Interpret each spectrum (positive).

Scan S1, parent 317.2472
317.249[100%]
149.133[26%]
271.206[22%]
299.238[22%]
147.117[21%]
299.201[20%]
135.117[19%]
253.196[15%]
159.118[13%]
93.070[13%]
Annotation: The ion is C21H33O2+. (p = 1.00). RT = 296 s.
Fragment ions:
  317.249 = precursor
  299.238 = C21H31O+ (loss of H2O)
  271.206 = C19H27O+ (loss of C2H6O)
  253.196 = C19H25+ (loss of C2H8O2)
  159.118 = C12H15+
  149.133 = C11H17+
  147.117 = C11H15+
  135.117 = C10H15+
  93.070 = C7H9+

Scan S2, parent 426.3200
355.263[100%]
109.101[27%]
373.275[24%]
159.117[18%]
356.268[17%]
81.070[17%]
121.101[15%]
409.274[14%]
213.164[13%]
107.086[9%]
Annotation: Level 3: C24H40O5 | [M+NH4]+ | cholic acid or isomer | CC(CCC(=O)O)C1CCC2C3C(O)CC4CC(O)CCC4(C)C3CC(O)C12C. RT = 297 s.
Fragment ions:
  373.275 = C24H37O3+ (loss of 2 H2O + NH3)
  355.263 = C24H35O2+ (loss of H9NO3)
  213.164 = C16H21+
  159.117 = C12H15+
  121.101 = C9H13+
  109.101 = C8H13+
  107.086 = C8H11+
  81.070 = C6H9+

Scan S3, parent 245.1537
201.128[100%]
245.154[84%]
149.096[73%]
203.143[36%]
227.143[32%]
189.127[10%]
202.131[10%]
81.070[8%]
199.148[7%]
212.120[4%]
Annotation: The ion is C16H21O2+. (p = 1.00). RT = 297 s.
Fragment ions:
  245.154 = precursor
  227.143 = C16H19O+ (loss of H2O)
  203.143 = C14H19O+ (loss of C2H2O)
  201.128 = C14H17O+ (loss of C2H4O)
  199.148 = C15H19+ (loss of CH2O2)
  189.127 = C13H17O+ (loss of C3H4O)
  149.096 = C10H13O+ (loss of C6H8O)
  81.070 = C6H9+

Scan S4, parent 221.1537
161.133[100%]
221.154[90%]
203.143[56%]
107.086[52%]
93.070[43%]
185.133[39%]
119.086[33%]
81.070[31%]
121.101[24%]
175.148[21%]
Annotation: The ion is C14H21O2+. (p = 1.00). RT = 299 s.
Fragment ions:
  221.154 = precursor
  203.143 = C14H19O+ (loss of H2O)
  185.133 = C14H17+ (loss of 2 H2O)
  175.148 = C13H19+ (loss of CH2O2)
  161.133 = C12H17+ (loss of C2H4O2)
  121.101 = C9H13+
  119.086 = C9H11+
  107.086 = C8H11+
  93.070 = C7H9+
  81.070 = C6H9+

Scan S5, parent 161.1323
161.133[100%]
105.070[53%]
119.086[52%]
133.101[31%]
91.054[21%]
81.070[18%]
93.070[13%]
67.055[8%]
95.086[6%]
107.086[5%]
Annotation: The ion is C12H17+. (p = 0.99). RT = 305 s.
Fragment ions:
  161.133 = precursor
  133.101 = C10H13+ (loss of C2H4)
  119.086 = C9H11+ (loss of C3H6)
  107.086 = C8H11+ (loss of C4H6)
  105.070 = C8H9+ (loss of C4H8)
  95.086 = C7H11+ (loss of C5H6)
  93.070 = C7H9+ (loss of C5H8)
  91.054 = C7H7+ (loss of C5H10)
  81.070 = C6H9+ (loss of C6H8)
  67.055 = C5H7+ (loss of C7H10)

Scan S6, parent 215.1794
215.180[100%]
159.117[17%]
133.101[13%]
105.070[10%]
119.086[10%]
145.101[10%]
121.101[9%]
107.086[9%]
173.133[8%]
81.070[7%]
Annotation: The ion is C16H23+. Possibly formed in the source. (p = 1.00). RT = 306 s.
Fragment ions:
  215.180 = precursor
  173.133 = C13H17+ (loss of C3H6)
  159.117 = C12H15+ (loss of C4H8)
  145.101 = C11H13+ (loss of C5H10)
  133.101 = C10H13+ (loss of C6H10)
  121.101 = C9H13+ (loss of C7H10)
  119.086 = C9H11+ (loss of C7H12)
  107.086 = C8H11+
  105.070 = C8H9+
  81.070 = C6H9+

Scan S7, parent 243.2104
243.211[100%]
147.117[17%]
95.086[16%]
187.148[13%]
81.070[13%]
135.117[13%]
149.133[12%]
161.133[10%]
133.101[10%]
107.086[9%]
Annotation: The ion is C18H27+. (p = 1.00). RT = 306 s.
Fragment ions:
  243.211 = precursor
  187.148 = C14H19+ (loss of C4H8)
  161.133 = C12H17+ (loss of C6H10)
  149.133 = C11H17+ (loss of C7H10)
  147.117 = C11H15+ (loss of C7H12)
  135.117 = C10H15+
  133.101 = C10H13+
  107.086 = C8H11+
  95.086 = C7H11+
  81.070 = C6H9+

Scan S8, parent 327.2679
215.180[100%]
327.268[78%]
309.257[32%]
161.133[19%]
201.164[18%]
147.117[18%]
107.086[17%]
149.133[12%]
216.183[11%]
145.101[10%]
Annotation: The ion is C23H35O+. (p = 0.96). RT = 307 s.
Fragment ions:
  327.268 = precursor
  309.257 = C23H33+ (loss of H2O)
  215.180 = C16H23+
  201.164 = C15H21+
  161.133 = C12H17+
  149.133 = C11H17+
  147.117 = C11H15+
  145.101 = C11H13+
  107.086 = C8H11+

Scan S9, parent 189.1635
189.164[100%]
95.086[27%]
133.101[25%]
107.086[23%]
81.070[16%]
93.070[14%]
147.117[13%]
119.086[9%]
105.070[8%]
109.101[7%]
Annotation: The ion is C14H21+. (p = 1.00). RT = 307 s.
Fragment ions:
  189.164 = precursor
  147.117 = C11H15+ (loss of C3H6)
  133.101 = C10H13+ (loss of C4H8)
  119.086 = C9H11+ (loss of C5H10)
  109.101 = C8H13+ (loss of C6H8)
  107.086 = C8H11+ (loss of C6H10)
  105.070 = C8H9+ (loss of C6H12)
  95.086 = C7H11+ (loss of C7H10)
  93.070 = C7H9+ (loss of C7H12)
  81.070 = C6H9+

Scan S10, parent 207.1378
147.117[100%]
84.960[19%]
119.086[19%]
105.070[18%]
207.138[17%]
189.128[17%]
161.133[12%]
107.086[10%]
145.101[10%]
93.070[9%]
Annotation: The ion is C13H19O2+. (p = 1.00). RT = 307 s.
Fragment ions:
  207.138 = precursor
  189.128 = C13H17O+ (loss of H2O)
  161.133 = C12H17+ (loss of CH2O2)
  147.117 = C11H15+ (loss of C2H4O2)
  145.101 = C11H13+ (loss of C2H6O2)
  119.086 = C9H11+ (loss of C4H8O2)
  107.086 = C8H11+
  105.070 = C8H9+
  93.070 = C7H9+

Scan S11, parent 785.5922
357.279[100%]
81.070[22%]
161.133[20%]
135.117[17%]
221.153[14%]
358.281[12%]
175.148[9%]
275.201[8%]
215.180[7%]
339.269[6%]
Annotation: The ion is C48H81O8+. Class: Steroids and steroid derivatives. (p = 1.00). RT = 308 s.
Ranked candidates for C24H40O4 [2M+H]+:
  Hyodeoxycholic acid, CC(CCC(=O)O)C1CCC2C3CC(O)C4CC(O)CCC4(C)C3CCC12C, p=0.30
  ChenoDeoxyCholic acid, CC(CCC(=O)O)C1CCC2C3C(O)CC4CC(O)CCC4(C)C3CCC12C, p=0.12
  CC(CCC(=O)O)C1CCC2C3CCC4CC(O)CCC4(C)C3C(O)CC12C, p=0.04
  none of these, p=0.54
Fragment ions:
  357.279 = C24H37O2+
  339.269 = C24H35O+
  275.201 = C18H27O2+
  221.153 = C14H21O2+
  215.180 = C16H23+
  175.148 = C13H19+
  161.133 = C12H17+
  135.117 = C10H15+
  81.070 = C6H9+

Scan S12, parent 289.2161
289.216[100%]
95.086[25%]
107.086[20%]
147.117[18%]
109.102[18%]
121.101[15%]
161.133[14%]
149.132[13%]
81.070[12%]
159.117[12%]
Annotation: The ion is C19H29O2+. (p = 1.00). RT = 309 s.
Fragment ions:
  289.216 = precursor
  161.133 = C12H17+
  159.117 = C12H15+
  149.132 = C11H17+
  147.117 = C11H15+
  121.101 = C9H13+
  109.102 = C8H13+
  107.086 = C8H11+
  95.086 = C7H11+
  81.070 = C6H9+

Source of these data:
Species: Rattus norvegicus
MS platform: Q Exactive
Preparation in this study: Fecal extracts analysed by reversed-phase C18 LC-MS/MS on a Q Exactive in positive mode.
Setting: chronic disruption of rhythms
Material: feces
Treatment: prebiotic diet
Title: ONR Primary - Rat - fecal
MassIVE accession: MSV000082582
